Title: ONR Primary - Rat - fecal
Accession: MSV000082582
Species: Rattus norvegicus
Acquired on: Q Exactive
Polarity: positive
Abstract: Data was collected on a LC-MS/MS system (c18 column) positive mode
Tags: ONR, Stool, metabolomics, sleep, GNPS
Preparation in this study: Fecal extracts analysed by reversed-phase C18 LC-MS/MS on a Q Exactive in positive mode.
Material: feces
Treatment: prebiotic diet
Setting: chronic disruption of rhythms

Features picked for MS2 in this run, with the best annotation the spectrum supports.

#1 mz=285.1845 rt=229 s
[81.0703,7] [C6H9+]
[93.0702,5] [C7H9+]
[95.0857,11] [C7H11+]
[107.0857,6] [C8H11+]
[147.1173,9] [C11H15+]
[162.0913,9]
[169.1017,9] [C13H13+]
[179.1068,5] [C11H15O2+]
[197.1322,37] [C15H17+ loss of C4H8O2]
[225.1125,26]
[239.1797,24] [C18H23+ loss of CH2O2]
[267.1744,8] [C19H23O+ loss of H2O]
[273.1617,6]
[285.1862,100] [precursor]
Result: The ion is C19H25O2+. Estimated probability 0.99.
Candidates, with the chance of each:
  16% 3-(3,4-dimethylphenyl)adamantane-1-carboxylic acid, Cc1ccc(C23CC4CC(CC(C(=O)O)(C4)C2)C3)cc1C as [M+H]+
  8% CC(C)c1ccc2c(c1)CCC1C(C)(C(=O)O)CCCC21O as [M+H-H2O]+
  4% CC1(C(=O)O)CCCC2(C)C3=CCC4CC3(CCC12)CC4=O as [M+H-H2O]+
  72% not listed

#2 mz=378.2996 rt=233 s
[58.0658,10] [C3H8N+]
[91.0545,47] [C7H7+]
[202.0672,5]
[286.2377,18] [C16H32NO3+ loss of C7H8]
[378.3008,100] [precursor]
Result: The ion is C23H40NO3+. Estimated probability 1.00.

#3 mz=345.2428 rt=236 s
[81.0702,17] [C6H9+]
[93.0701,15] [C7H9+]
[107.0857,25] [C8H11+]
[109.1014,20] [C8H13+]
[119.0858,26] [C9H11+]
[121.1013,43] [C9H13+]
[133.1012,20] [C10H13+]
[145.1013,27] [C11H13+]
[147.1169,30] [C11H15+]
[159.1171,50] [C12H15+]
[161.1331,35] [C12H17+]
[173.1327,26] [C13H17+]
[185.1326,15] [C14H17+]
[241.1949,14] [C18H25+]
[253.1954,80] [C19H25+ loss of C3H8O3]
[271.2068,35] [C19H27O+ loss of C3H6O2]
[281.2271,29] [C21H29+ loss of CH2O2 + H2O]
[299.2375,35] [C21H31O+ loss of CH2O2]
[309.2219,21] [C22H29O+ loss of 2 H2O]
[327.2323,100] [C22H31O2+ loss of H2O]
[328.2360,15]
[345.2406,50] [precursor]
Result: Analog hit: a known compound | CC1(C(=O)O)CCCC2(C)C1CCC13CC(CCC21)C1(CO)OC31 | [M+H-H2O]+ | delta +28.0313 | +C2H4. Ion formula C22H33O3+. The formula is firmer than the structure.

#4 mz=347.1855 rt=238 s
[95.0859,3]
[107.0858,5] [C8H11+]
[145.1015,3]
[159.0807,11] [C11H11O+]
[161.0601,12] [C10H9O2+]
[169.1019,2]
[173.0963,2]
[187.1114,5] [C13H15O+]
[201.0911,100] [C13H13O2+]
[202.0943,3]
[213.0912,7] [C14H13O2+]
[219.1022,5] [C13H15O3+]
[227.1074,11] [C15H15O2+]
[241.1606,4]
[265.1593,7] [C19H21O+ loss of CH6O4]
[283.1695,15] [C19H23O2+ loss of CH2O2 + H2O]
[301.1802,5] [C19H25O3+ loss of CH2O2]
[329.1751,56] [C20H25O4+ loss of H2O]
[329.2098,4]
[330.1780,5]
[347.1854,19] [precursor]
Result: The ion is C20H27O5+. Estimated probability 1.00.

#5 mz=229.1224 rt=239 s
[81.0703,13] [C6H9+]
[109.0655,4] [C7H9O+]
[109.1019,3] [C8H13+]
[121.0653,9] [C8H9O+]
[131.0861,6] [C10H11+ loss of C5H6O2]
[133.0651,6] [C9H9O+ loss of C6H8O]
[137.0608,3] [C8H9O2+ loss of C7H8]
[143.0859,3] [C11H11+ loss of C4H6O2]
[145.0652,11] [C10H9O+ loss of C5H8O]
[147.0809,17] [C10H11O+ loss of C5H6O]
[159.0815,14] [C11H11O+ loss of C4H6O]
[159.1177,11] [C12H15+ loss of C3H2O2]
[169.1017,20] [C13H13+ loss of C2H4O2]
[171.1168,5] [C13H15+ loss of C2H2O2]
[172.0893,15] [C12H12O+•]
[173.0967,4] [C12H13O+ loss of C3H4O]
[183.1178,16] [C14H15+ loss of CH2O2]
[185.0965,67] [C13H13O+ loss of C2H4O]
[187.1121,30] [C13H15O+ loss of C2H2O]
[201.1276,36] [C14H17O+ loss of CO]
[211.1130,17] [C15H15O+ loss of H2O]
[229.1227,100] [precursor]
Result: The ion is C15H17O2+. Estimated probability 1.00.

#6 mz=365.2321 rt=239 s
[81.0702,20] [C6H9+]
[91.0545,14] [C7H7+]
[105.0702,14] [C8H9+]
[107.0858,19] [C8H11+]
[119.0856,15] [C9H11+]
[121.1018,19] [C9H13+]
[135.1171,48] [C10H15+]
[145.1015,31] [C11H13+]
[147.1171,35] [C11H15+]
[151.0757,18] [C9H11O2+]
[157.1017,30] [C12H13+]
[159.1170,53] [C12H15+]
[265.1956,15] [C20H25+]
[283.2041,17]
[285.1868,15]
[301.1817,20]
[301.2151,14]
[311.2004,17] [C21H27O2+ loss of 3 H2O]
[329.2105,63] [C21H29O3+ loss of 2 H2O]
[347.1840,18]
[347.2236,53]
[365.2337,100] [precursor]
Result: The ion is C21H33O5+. Estimated probability 1.00.
Candidates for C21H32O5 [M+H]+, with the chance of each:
  28% Tetrahydrocortisone, CC12CCC(O)CC1CCC1C2C(=O)CC2(C)C1CCC2(O)C(=O)CO
  19% CC12CC(=O)C3C(CCC4CC(O)CCC43C)C1CCC2C(O)C(=O)O
  14% Tetrahydroaldosterone, CC12CCC(O)CC1CCC1C2C2CC3(C(O)O2)C(C(=O)CO)CCC13
  9% CC12CC(=O)C3C(CCC4CCCC(O)C43C)C1CCC2C(=O)C(O)O
  4% CC(=O)C1(O)C(O)CC2C3CCC4CC(O)CCC4(C)C3C(=O)CC21C
  26% not listed

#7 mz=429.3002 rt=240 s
[81.0702,26] [C6H9+]
[95.0858,32] [C7H11+]
[101.0598,18]
[107.0857,21] [C8H11+]
[113.0962,25]
[121.1013,11] [C9H13+]
[147.1165,16] [C11H15+]
[157.1017,22] [C12H13+]
[159.1174,44] [C12H15+]
[187.1482,18] [C14H19+]
[199.1485,21] [C15H19+]
[211.1485,18] [C16H19+]
[213.1643,17] [C16H21+]
[225.1640,18] [C17H21+]
[239.1803,16] [C18H23+]
[252.1870,11]
[253.1943,21] [C19H25+]
[365.2848,20] [C26H37O+ loss of CH2O2 + H2O]
[383.2971,17]
[393.2815,19]
[411.2910,100] [C27H39O3+ loss of H2O]
[429.3047,82] [precursor]
Result: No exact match. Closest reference: Gitoxigenin, CC12CCC(O)CC1CCC1C2CCC2(C)C(C3=CC(=O)OC3)C(O)CC12O ([M+H-H2O]+ 373.2373), shifted by +56.0626 (+C4H8). Ion formula C27H41O4+. Treat the relationship as a lead only.

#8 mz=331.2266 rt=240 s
[81.0704,24] [C6H9+]
[95.0858,30] [C7H11+]
[107.0861,30] [C8H11+]
[109.1020,21] [C8H13+]
[119.0862,23] [C9H11+]
[121.1018,25] [C9H13+]
[133.1018,21] [C10H13+]
[135.1171,36] [C10H15+]
[147.1173,39] [C11H15+]
[149.1334,17] [C11H17+]
[159.1181,19]
[161.1328,39] [C12H17+]
[175.1483,34] [C13H19+]
[203.1075,19] [C13H15O2+]
[211.1129,23]
[215.1433,31] [C15H19O+]
[267.1749,68] [C19H23O+ loss of C2H8O2]
[285.1854,71] [C19H25O2+ loss of C2H6O]
[295.2071,17] [C21H27O+ loss of 2 H2O]
[313.1803,28]
[313.2180,32]
[331.2286,100] [precursor]
Result: The ion is C21H31O3+. Estimated probability 1.00.
